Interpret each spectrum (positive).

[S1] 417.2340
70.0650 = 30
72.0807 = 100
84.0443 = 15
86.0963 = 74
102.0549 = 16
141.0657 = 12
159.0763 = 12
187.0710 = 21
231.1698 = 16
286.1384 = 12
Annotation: C18H33N4O7+; most likely C18H32N4O7 as [M+H]+. No structure assigned. Estimated probability 0.99. RT = 3.7 min

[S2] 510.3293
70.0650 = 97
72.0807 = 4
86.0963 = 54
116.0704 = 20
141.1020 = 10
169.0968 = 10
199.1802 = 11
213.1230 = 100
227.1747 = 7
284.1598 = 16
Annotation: C25H44N5O6+; most likely C25H43N5O6 as [M+H]+. No structure assigned. Likely class: Polypeptides. Estimated probability 0.99. RT = 3.9 min.
Candidates for C25H43N5O6 [M+H]+, with the chance of each: CC(C)CC(N)C(=O)NC(CC(C)C)C(=O)NC(C)C(=O)N1CCCC1C(=O)N1CCCC1C(=O)O (in silico): 0.06; CCC(C)C(N)C(=O)NC(C(=O)NC(C)C(=O)N1CCCC1C(=O)N1CCCC1C(=O)O)C(C)CC (in silico): 0.03; CCC(C)C(NC(=O)C(N)CC(C)C)C(=O)NC(C)C(=O)N1CCCC1C(=O)N1CCCC1C(=O)O (in silico): 0.03; something else: 0.88

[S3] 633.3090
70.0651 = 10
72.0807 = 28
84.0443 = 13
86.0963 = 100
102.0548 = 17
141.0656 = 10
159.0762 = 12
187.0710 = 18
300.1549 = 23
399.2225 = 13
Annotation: C26H45N6O12+; most likely C26H44N6O12 as [M+H]+. No structure assigned. Estimated probability 0.98. RT = 3.3 min.
Candidates for C26H44N6O12 [M+H]+, with the chance of each: CCC(C)C(NC(=O)C(CCC(=O)O)NC(=O)CN)C(=O)NC(C(=O)NC(CCC(=O)O)C(=O)NC(CO)C(=O)O)C(C)C (in silico): 0.15; something else: 0.85

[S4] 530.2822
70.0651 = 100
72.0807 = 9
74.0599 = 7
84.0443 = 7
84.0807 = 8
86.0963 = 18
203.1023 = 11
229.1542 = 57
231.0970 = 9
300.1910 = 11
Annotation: C23H40N5O9+; most likely C23H39N5O9 as [M+H]+. No structure assigned. Estimated probability 0.99. RT = 3.7 min

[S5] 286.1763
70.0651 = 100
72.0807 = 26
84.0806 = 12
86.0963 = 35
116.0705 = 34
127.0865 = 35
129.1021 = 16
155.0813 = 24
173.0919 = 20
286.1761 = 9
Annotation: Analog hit: diprotin A | CCC(C)C(N)C(=O)N1CCCC1C(=O)NC(C(=O)O)C(C)CC | [M+H]+ | delta -56.0626 | -C4H8. So [M+H]+ of C13H23N3O4. The link is tentative. RT = 3.2 min

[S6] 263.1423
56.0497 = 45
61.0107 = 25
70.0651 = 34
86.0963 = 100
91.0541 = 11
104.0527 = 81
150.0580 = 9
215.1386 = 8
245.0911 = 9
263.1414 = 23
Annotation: Level 3: C11H22N2O3S | [M+H]+ | Met-Leu or isomer | CSCCC(N)C(=O)NC(CC(C)C)C(=O)O. Compound class: Organic acids and derivatives > Carboxylic acids and derivatives. RT = 3.5 min

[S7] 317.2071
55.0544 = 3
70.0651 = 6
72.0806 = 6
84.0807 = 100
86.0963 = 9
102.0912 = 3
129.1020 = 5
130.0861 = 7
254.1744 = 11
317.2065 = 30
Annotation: Fragment formulas: 254.1744 C14H24NO3+, 130.0861 C6H12NO2+, 86.0963 C5H12N+, 84.0807 C5H10N+, 72.0806 C4H10N+, 70.0651 C4H8N+. C15H29N2O5+; most likely C15H28N2O5 as [M+H]+. No structure assigned. Likely class: Carboxylic acids and derivatives. Estimated probability 0.98. RT = 3.7 min.
Candidates for C15H28N2O5 [M+H]+, with the chance of each: 9-[[(5S)-5-amino-5-carboxypentyl]amino]-9-oxononanoic acid, NC(CCCCNC(=O)CCCCCCCC(=O)O)C(=O)O: 0.34; 9-[[(1S)-5-amino-1-carboxypentyl]amino]-9-oxononanoic acid, NCCCCC(NC(=O)CCCCCCCC(=O)O)C(=O)O (in silico): 0.13; something else: 0.53

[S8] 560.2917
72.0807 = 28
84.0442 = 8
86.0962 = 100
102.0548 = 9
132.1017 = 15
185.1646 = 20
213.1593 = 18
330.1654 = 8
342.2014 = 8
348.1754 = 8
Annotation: C24H42N5O10+; most likely C24H41N5O10 as [M+H]+. No structure assigned. Estimated probability 0.98. RT = 3.9 min

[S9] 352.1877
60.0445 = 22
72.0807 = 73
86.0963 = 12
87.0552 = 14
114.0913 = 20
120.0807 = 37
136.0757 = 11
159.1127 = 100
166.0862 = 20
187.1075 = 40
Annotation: Peaks explained: 187.1075 C8H15N2O3+, 159.1127 C7H15N2O2+, 120.0807 C8H10N+, 72.0807 C4H10N+. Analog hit: Glu-Val-Phe | CC(C)C(NC(=O)C(N)CCC(=O)O)C(=O)NC(Cc1ccccc1)C(=O)O | [M+H]+ | delta -42.0106 | -C2H2O. Formula C17H25N3O5, [M+H]+. Treat the relationship as a lead only. RT = 3.8 min

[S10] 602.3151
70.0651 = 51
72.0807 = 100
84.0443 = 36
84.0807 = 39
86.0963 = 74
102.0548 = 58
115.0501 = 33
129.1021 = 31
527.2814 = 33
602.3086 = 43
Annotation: C25H44N7O10+; most likely C25H43N7O10 as [M+H]+. No structure assigned. Likely class: Polypeptides. Estimated probability 0.98. RT = 3.4 min

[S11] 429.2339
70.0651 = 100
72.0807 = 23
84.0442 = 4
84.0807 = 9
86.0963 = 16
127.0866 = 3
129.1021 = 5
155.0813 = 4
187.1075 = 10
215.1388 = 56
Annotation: C19H33N4O7+; most likely C19H32N4O7 as [M+H]+. No structure assigned. Likely class: Polypeptides. Estimated probability 0.97. RT = 3.4 min.
Candidates for C19H32N4O7 [M+H]+, with the chance of each: CC(C)C(N)C(=O)NC(CC(=O)O)C(=O)N1CCCC1C(=O)NC(C(=O)O)C(C)C (in silico): 0.22; something else: 0.78

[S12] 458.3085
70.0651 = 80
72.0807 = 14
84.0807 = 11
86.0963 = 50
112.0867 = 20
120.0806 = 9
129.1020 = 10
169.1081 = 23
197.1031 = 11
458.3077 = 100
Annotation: Assigned ions: 86.0963 C5H12N+, 70.0651 C4H8N+. C20H40N7O5+; most likely C20H39N7O5 as [M+H]+. No structure assigned. Estimated probability 0.95. RT = 3.7 min

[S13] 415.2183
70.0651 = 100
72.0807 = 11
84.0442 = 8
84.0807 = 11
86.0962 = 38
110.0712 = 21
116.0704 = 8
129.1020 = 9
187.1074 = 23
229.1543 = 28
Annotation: C18H31N4O7+; most likely C18H30N4O7 as [M+H]+. No structure assigned. Likely class: Polypeptides. Estimated probability 0.93. RT = 3.5 min.
Candidates for C18H30N4O7 [M+H]+, with the chance of each: CCC(C)C(NC(=O)C(CCC(=O)O)NC(=O)CNC(=O)C1CCCN1)C(=O)O (in silico): 0.10; CC(C)CC(NC(=O)C(CCC(=O)O)NC(=O)CNC(=O)C1CCCN1)C(=O)O (in silico): 0.09; something else: 0.81

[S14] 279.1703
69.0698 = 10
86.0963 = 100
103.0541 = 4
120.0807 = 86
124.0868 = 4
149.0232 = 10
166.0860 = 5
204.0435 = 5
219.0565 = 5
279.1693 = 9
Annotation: Main product ions: 120.0807 C8H10N+, 86.0963 C5H12N+. Formula C15H22N2O3, ion [M+H]+. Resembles H-Leu-Phe-OH (CC(C)CC(N)C(=O)NC(Cc1ccccc1)C(=O)O) but not peak for peak; possibly an isomer. RT = 4.0 min

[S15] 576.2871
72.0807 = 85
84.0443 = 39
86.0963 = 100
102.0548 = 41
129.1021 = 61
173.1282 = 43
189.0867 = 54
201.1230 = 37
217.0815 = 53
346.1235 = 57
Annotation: Fragments: 86.0963 C5H12N+, 72.0807 C4H10N+. C24H42N5O11+; most likely C24H41N5O11 as [M+H]+. No structure assigned. Likely class: Carboxylic acids and derivatives. Estimated probability 0.94. RT = 3.7 min

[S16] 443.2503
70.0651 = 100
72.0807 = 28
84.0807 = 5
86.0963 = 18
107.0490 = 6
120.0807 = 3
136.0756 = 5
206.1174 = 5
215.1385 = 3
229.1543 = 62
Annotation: C20H35N4O7+; most likely C20H34N4O7 as [M+H]+. No structure assigned. Estimated probability 0.94. RT = 3.8 min.
Candidates for C20H34N4O7 [M+H]+, with the chance of each: CC(C)CC(NC(=O)C1CCCN1C(=O)C(NC(=O)C(N)CC(=O)O)C(C)C)C(=O)O (in silico): 0.07; CCC(C)C(NC(=O)C1CCCN1C(=O)C(NC(=O)C(N)CC(=O)O)C(C)C)C(=O)O (in silico): 0.04; something else: 0.89

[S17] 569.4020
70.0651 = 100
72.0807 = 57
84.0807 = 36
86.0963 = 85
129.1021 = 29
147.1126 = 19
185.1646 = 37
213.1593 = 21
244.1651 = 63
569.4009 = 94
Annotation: Main product ions: 244.1651 C11H22N3O3+, 185.1646 C10H21N2O+, 86.0963 C5H12N+, 84.0807 C5H10N+, 72.0807 C4H10N+, 70.0651 C4H8N+. C28H53N6O6+; most likely C28H52N6O6 as [M+H]+. No structure assigned. Likely class: Polypeptides. Estimated probability 0.99. RT = 3.7 min

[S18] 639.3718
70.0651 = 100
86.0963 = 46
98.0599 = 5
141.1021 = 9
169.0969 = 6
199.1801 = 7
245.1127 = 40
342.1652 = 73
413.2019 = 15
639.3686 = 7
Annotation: C30H51N6O9+; most likely C30H50N6O9 as [M+H]+. No structure assigned. Likely class: Polypeptides. Estimated probability 0.99. RT = 3.8 min.
Candidates for C30H50N6O9 [M+H]+, with the chance of each: CCC(C)C(N)C(=O)NC(C(=O)NC(C)C(=O)N1CCCC1C(=O)N1CCCC1C(=O)NC(CCC(=O)O)C(=O)O)C(C)CC (in silico): 0.08; CCC(C)C(N)C(=O)NC(CC(C)C)C(=O)NC(C)C(=O)N1CCCC1C(=O)N1CCCC1C(=O)NC(CCC(=O)O)C(=O)O (in silico): 0.03; something else: 0.89

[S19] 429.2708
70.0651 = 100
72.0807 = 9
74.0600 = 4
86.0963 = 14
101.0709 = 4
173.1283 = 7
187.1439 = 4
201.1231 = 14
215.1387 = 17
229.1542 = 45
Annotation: Main product ions: 229.1542 C11H21N2O3+, 215.1387 C10H19N2O3+, 201.1231 C9H17N2O3+, 86.0963 C5H12N+, 72.0807 C4H10N+, 70.0651 C4H8N+. C20H37N4O6+; most likely C20H36N4O6 as [M+H]+. No structure assigned. Estimated probability 0.99. RT = 4.0 min.
Candidates for C20H36N4O6 [M+H]+, with the chance of each: CCC(C)C(NC(=O)C1CCCN1C(=O)C(NC(=O)C(N)C(C)O)C(C)C)C(=O)O (in silico): 0.09; CC(C)CC(NC(=O)C1CCCN1C(=O)C(NC(=O)C(N)C(C)O)C(C)C)C(=O)O (in silico): 0.03; something else: 0.88

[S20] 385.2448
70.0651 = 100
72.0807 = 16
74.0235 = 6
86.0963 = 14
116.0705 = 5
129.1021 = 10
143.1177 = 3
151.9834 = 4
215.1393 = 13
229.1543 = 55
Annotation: C18H33N4O5+; most likely C18H32N4O5 as [M+H]+. No structure assigned. Likely class: Polypeptides. Estimated probability 1.00. RT = 3.9 min.
Candidates for C18H32N4O5 [M+H]+, with the chance of each: CC(C)CC(NC(=O)C1CCCN1C(=O)CNC(=O)C(N)C(C)C)C(=O)O (in silico): 0.04; CCC(C)C(NC(=O)C1CCCN1C(=O)CNC(=O)C(N)C(C)C)C(=O)O (in silico): 0.04; CCC(C)C(NC(=O)C1CCCN1C(=O)C(NC(=O)CN)C(C)C)C(=O)O (in silico): 0.03; something else: 0.89

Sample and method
Source: Mus musculus
Mass spectrometer: Q Exactive
Study: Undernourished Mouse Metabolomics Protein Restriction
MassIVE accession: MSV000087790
